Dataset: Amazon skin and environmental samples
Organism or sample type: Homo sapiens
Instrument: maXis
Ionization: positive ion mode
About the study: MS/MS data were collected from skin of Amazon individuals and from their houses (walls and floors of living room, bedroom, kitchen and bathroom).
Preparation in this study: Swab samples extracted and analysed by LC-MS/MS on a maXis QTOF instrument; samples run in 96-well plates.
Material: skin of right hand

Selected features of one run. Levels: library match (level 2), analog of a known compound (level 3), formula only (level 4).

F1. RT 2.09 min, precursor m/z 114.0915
strong (>30%): 114.0917 [C6H12NO+ precursor]
medium (5-30%): 79.0545 [C6H7+]
weak (<5%): 97.0673
Which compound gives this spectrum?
The ion is C6H12NO+. Confidence 1.00.

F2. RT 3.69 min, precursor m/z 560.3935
strong (>30%): 560.3933 [C33H54NO6+ precursor]
medium (5-30%): 79.0555 99.0813 [C6H11O+] 111.0420 125.0615 168.1127 183.1156 251.1523 [C14H21NO3+•] 299.1609 325.2639 395.7293 398.3435 [C27H44NO+] 498.0868 540.3522
Which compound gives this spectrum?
Precursor ion composition C33H54NO6+; no structure assigned.

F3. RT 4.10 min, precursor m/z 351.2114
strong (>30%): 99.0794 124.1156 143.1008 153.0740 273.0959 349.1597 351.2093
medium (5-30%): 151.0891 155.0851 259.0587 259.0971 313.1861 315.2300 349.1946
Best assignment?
No annotation.

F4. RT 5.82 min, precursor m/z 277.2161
strong (>30%): 277.2163 [C18H29O2+ precursor]
medium (5-30%): 93.0718 107.0849 [C8H11+] 121.1024 135.1172 [C10H15+] 147.1152 149.1315 [C11H17+]
weak (<5%): 95.0865 [C7H11+] 105.0704 [C8H9+] 109.1026 119.0880 133.0998 163.1526 241.1960 [C18H25+]
What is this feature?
The ion is C18H29O2+. Confidence 1.00.

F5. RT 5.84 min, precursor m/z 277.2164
strong (>30%): 277.2159 [C18H29O2+ precursor]
medium (5-30%): 93.0702 [C7H9+] 107.0851 [C8H11+] 109.1016 [C8H13+] 119.0852 [C9H11+] 121.1022 [C9H13+] 135.1168 [C10H15+] 149.1320 [C11H17+] 165.0556 221.1164
weak (<5%): 95.0864 [C7H11+] 123.1184 235.1682 [C15H23O2+] 259.2040 [C18H27O+]
What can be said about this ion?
The ion is C18H29O2+. Confidence 1.00.

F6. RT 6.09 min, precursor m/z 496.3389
strong (>30%): 104.1076 [C5H14NO+] 184.0737 [C5H15NO4P+] 236.1473 313.2700 496.3378 [C24H51NO7P+ precursor]
medium (5-30%): 151.0952 177.1178 227.2025 258.1025 274.0273 320.1940 442.1924 453.2231 481.3907
Identity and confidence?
Level 3: LPC 16:0 | C24H50NO7P | [M+H]+.

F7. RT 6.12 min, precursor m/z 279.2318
strong (>30%): 279.2320 [C18H31O2+ precursor]
medium (5-30%): 81.0703 [C6H9+] 95.0861 [C7H11+] 109.1021 [C8H13+] 123.1174 [C9H15+] 137.1326 [C10H17+] 151.1480 [C11H19+] 173.1337 209.1535 [C13H21O2+] 223.1685 [C14H23O2+] 261.2202 [C18H29O+]
weak (<5%): 93.0699 [C7H9+] 163.1497 195.1375 [C12H19O2+]
Identity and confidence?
The ion is C18H31O2+. Likely class: Fatty Acyls. Confidence 1.00.

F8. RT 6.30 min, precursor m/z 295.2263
strong (>30%): 179.1430 [C12H19O+] 277.2154 [C18H29O2+]
medium (5-30%): 91.0548 [C7H7+] 93.0705 [C7H9+] 95.0855 [C7H11+] 99.0817 107.0852 [C8H11+] 109.1012 [C8H13+] 121.1029 135.1172 [C10H15+] 180.1465 259.2031 278.2197 295.2259 [C18H31O3+ precursor]
What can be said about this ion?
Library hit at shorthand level: FA 18:3;O | C18H30O3 | [M+H]+. (fatty acid)

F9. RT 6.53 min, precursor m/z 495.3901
strong (>30%): 133.0865 [C6H13O3+] 327.2017 [C14H31O8+] 495.3902 [C26H55O8+ precursor]
medium (5-30%): 85.1020 [C6H13+] 89.0602 [C4H9O2+] 99.1181 113.1332 [C8H17+] 177.1124 [C8H17O4+] 221.1396 [C10H21O5+] 257.2470 [C16H33O2+] 301.2752 328.2033
weak (<5%): 111.1171 [C8H15+] 333.2106
Annotation?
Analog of Laureth-5 (CCCCCCCCCCCCOCCOCCOCCOCCOCCO); mass difference +88.0524, +C4H8O2. Formula C26H54O8, [M+H]+. The formula is firmer than the structure.

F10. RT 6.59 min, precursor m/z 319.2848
strong (>30%): 89.0605 151.0970 [C6H15O4+] 319.2839 [C18H39O4+ precursor]
medium (5-30%): 85.1021 [C6H13+] 99.1183 107.0700 [C4H11O3+] 113.1329 [C8H17+] 133.0865 152.1018
weak (<5%): 111.1171 [C8H15+]
Which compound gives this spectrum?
Tentative: Triethylene Glycol Monododecyl Ether (C18H38O4, [M+H]+), CCCCCCCCCCCCOCCOCCOCCO, or a close isomer. Chain, branch and double-bond positions are not determined.

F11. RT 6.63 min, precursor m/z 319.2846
strong (>30%): 89.0605 133.0858 151.0972 [C6H15O4+] 319.2834 [C18H39O4+ precursor]
medium (5-30%): 85.1023 [C6H13+] 97.1026 99.1177 [C7H15+] 108.0707 113.1321 [C8H17+] 127.1480 152.1015 153.1059 169.1942 317.1990
Annotation?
Tentative: Triethylene Glycol Monododecyl Ether (C18H38O4, [M+H]+), CCCCCCCCCCCCOCCOCCOCCO, or a close isomer. The spectrum does not place double bonds or branches.

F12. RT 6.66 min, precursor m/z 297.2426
strong (>30%): 153.1264 [C10H17O+] 279.2327 [C18H31O2+] 297.2411 [C18H33O3+ precursor]
medium (5-30%): 113.0957 [C7H13O+] 121.0985 137.0947 154.1278 163.1482 [C12H19+] 183.1383 [C11H19O2+] 234.2316 243.2088 251.2350 261.2196 [C18H29O+] 280.2368
What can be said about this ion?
The ion is C18H33O3+. Confidence 0.99.

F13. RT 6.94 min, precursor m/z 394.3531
strong (>30%): 377.3260 [C21H45O5+]
medium (5-30%): 89.0607 133.0861 151.0963 [C6H15O4+] 177.1101 195.1239 [C8H19O5+] 230.1528 333.2990 [C19H41O4+] 378.3299 394.3507
What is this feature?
C21H48NO5+; most likely C21H44O5 as [M+NH4]+. No structure assigned. Likely class: Organooxygen compounds. Confidence 0.96.
Candidates for C21H44O5 [M+NH4]+, with the chance of each: 2-[2-[2-(2-tridecoxyethoxy)ethoxy]ethoxy]ethanol, CCCCCCCCCCCCCOCCOCCOCCOCCO, p=24%; 2-[2-[2-[2-(11-methyldodecoxy)ethoxy]ethoxy]ethoxy]ethanol, CC(C)CCCCCCCCCCOCCOCCOCCOCCO, p=10%; CCCCCCCCCC(C)CCOCCOCCOCCOCCO (in silico), p=3%; other, p=63%

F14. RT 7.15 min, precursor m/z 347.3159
strong (>30%): 85.1016 [C6H13+] 89.0603 151.0970 [C6H15O4+] 347.3147 [C20H43O4+ precursor]
medium (5-30%): 99.1153 113.1343 125.1365 127.1472 [C9H19+] 133.0857 141.1628 [C10H21+] 187.1542 197.2267 [C14H29+] 205.1216 325.2168
Annotation?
C20H43O4+; most likely C20H42O4 as [M+H]+. No structure assigned. Likely class: Organooxygen compounds. Confidence 0.95.
Candidates for C20H42O4 [M+H]+, with the chance of each: 2-[2-(2-tetradecoxyethoxy)ethoxy]ethanol, CCCCCCCCCCCCCCOCCOCCOCCO, p=38%; 1-[2-[2-(2-heptoxyethoxy)ethoxy]ethoxy]heptane, CCCCCCCOCCOCCOCCOCCCCCCC, p=4%; 2-[2-(2-tetradecan-2-yloxyethoxy)ethoxy]ethanol, CCCCCCCCCCCCC(C)OCCOCCOCCO, p=4%; other, p=54%

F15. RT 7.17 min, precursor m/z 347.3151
strong (>30%): 85.1022 [C6H13+] 89.0610 151.0967 [C6H15O4+] 347.3146 [C20H43O4+ precursor]
medium (5-30%): 86.1066 95.0875 99.1158 [C7H15+] 113.1308 127.1483 [C9H19+] 133.0886 141.1653 152.0985 165.0695 226.0893
What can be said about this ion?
C20H43O4+; most likely C20H42O4 as [M+H]+. No structure assigned. Likely class: Organooxygen compounds. Confidence 0.90.
Candidates for C20H42O4 [M+H]+, with the chance of each: 2-[2-(2-tetradecoxyethoxy)ethoxy]ethanol, CCCCCCCCCCCCCCOCCOCCOCCO, p=38%; 1-[2-[2-(2-hexoxyethoxy)ethoxy]ethoxy]octane, CCCCCCCCOCCOCCOCCOCCCCCC, p=3%; 2-[2-(2-tetradecan-7-yloxyethoxy)ethoxy]ethanol, CCCCCCCC(CCCCCC)OCCOCCOCCO, p=3%; other, p=56%

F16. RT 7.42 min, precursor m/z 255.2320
strong (>30%): 121.1010 [C9H13+] 125.0958 [C8H13O+] 135.1164 [C10H15+] 139.1116 [C9H15O+] 149.1329 163.1485 172.0963 181.1587 [C12H21O+] 219.2105 [C16H27+] 237.2201 [C16H29O+] 255.2334 [C16H31O2+ precursor]
medium (5-30%): 83.0868 97.1017 [C7H13+] 220.2142
What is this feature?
The ion is C16H31O2+. Confidence 1.00.

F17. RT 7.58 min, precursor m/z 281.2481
strong (>30%): 83.0870 97.1016 [C7H13+] 111.1172 [C8H15+] 245.2253 [C18H29+] 263.2370 [C18H31O+] 281.2466 [C18H33O2+ precursor]
medium (5-30%): 125.1340 133.1024 135.1186 139.1475 [C10H19+] 165.1255 179.1431 [C12H19O+] 185.1524 264.2382
Annotation?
The ion is C18H33O2+. Likely class: Fatty Acyls. Confidence 1.00.

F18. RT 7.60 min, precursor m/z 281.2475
strong (>30%): 81.0701 [C6H9+] 83.0863 [C6H11+] 97.1021 [C7H13+] 109.1005 [C8H13+] 111.1166 [C8H15+] 147.1147 151.1136 179.1804 [C13H23+] 181.1564 245.2262 [C18H29+] 246.2311 247.2375 263.2358 [C18H31O+] 281.2436
Which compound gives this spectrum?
The ion is C18H33O2+. Confidence 1.00.

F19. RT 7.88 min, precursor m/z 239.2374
strong (>30%): 81.0714 83.0865 [C6H11+] 85.1015 [C6H13+] 95.0859 [C7H11+] 97.1017 [C7H13+] 109.1029 123.1179 [C9H15+] 239.2355 [C16H31O+ precursor]
medium (5-30%): 96.0905 99.1164 [C7H15+] 111.1188 127.1445 137.1337 165.1667
Which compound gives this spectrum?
The ion is C16H31O+. Likely class: Fatty Acyls. Confidence 1.00.

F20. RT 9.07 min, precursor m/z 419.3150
strong (>30%): 127.1476 [C9H19+] 149.0233 [C8H5O3+] 293.1784
medium (5-30%): 85.1024 128.1545 150.0285 167.0312 172.0953 190.1112 194.0844 275.1631 [C17H23O3+] 289.1742 351.1745 419.3156 [C26H43O4+ precursor]
Annotation?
The ion is C26H43O4+. Likely class: Benzene and substituted derivatives. Confidence 0.95.

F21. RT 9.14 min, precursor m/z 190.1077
strong (>30%): 130.0868 [C6H12NO2+] 190.1070 [C8H16NO4+ precursor]
medium (5-30%): 80.9483 87.0439 [C4H7O2+] 88.0753 [C4H10NO+] 94.0590 107.9694 148.0949 149.0812 [C6H13O4+] 161.1040 163.0960 [C7H15O4+] 170.9966 172.0863 174.1077
What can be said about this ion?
The ion is C8H16NO4+. Confidence 0.99.

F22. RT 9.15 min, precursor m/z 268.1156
strong (>30%): 172.0963 [C8H14NO3+] 186.1133 [C9H16NO3+] 268.1155 [C11H19NNaO5+ precursor]
medium (5-30%): 87.0431 [C4H7O2+] 101.0596 [C5H9O2+] 159.0966 187.1160 208.0960 [C11H14NO3+] 239.8366
weak (<5%): 81.0681 173.0985 214.0809 227.1069 249.1507
Which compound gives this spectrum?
C11H19NNaO5+; most likely C11H19NO5 as [M+Na]+. No structure assigned. Likely class: Carboxylic acids and derivatives. Confidence 0.93.
Candidates for C11H19NO5 [M+Na]+, with the chance of each: CCC(=O)OCCN(CCOC(C)=O)C(C)=O (in silico), p=11%; 2-[formyl(2-propanoyloxyethyl)amino]ethyl propanoate, CCC(=O)OCCN(C=O)CCOC(=O)CC, p=9%; other, p=80%

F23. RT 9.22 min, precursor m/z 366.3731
strong (>30%): 366.3725 [C24H48NO+ precursor]
medium (5-30%): 349.3472 [C24H45O+]
weak (<5%): 95.0862 [C7H11+] 97.1003 [C7H13+] 109.1017 [C8H13+] 111.1174 [C8H15+] 114.0882 139.1096 167.1398 191.1824 212.2023 [C13H26NO+] 331.3344 [C24H43+] 332.3383 350.3497
What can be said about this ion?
C24H48NO+; most likely C24H47NO as [M+H]+. No structure assigned. Likely class: Fatty Acyls. Confidence 0.93.
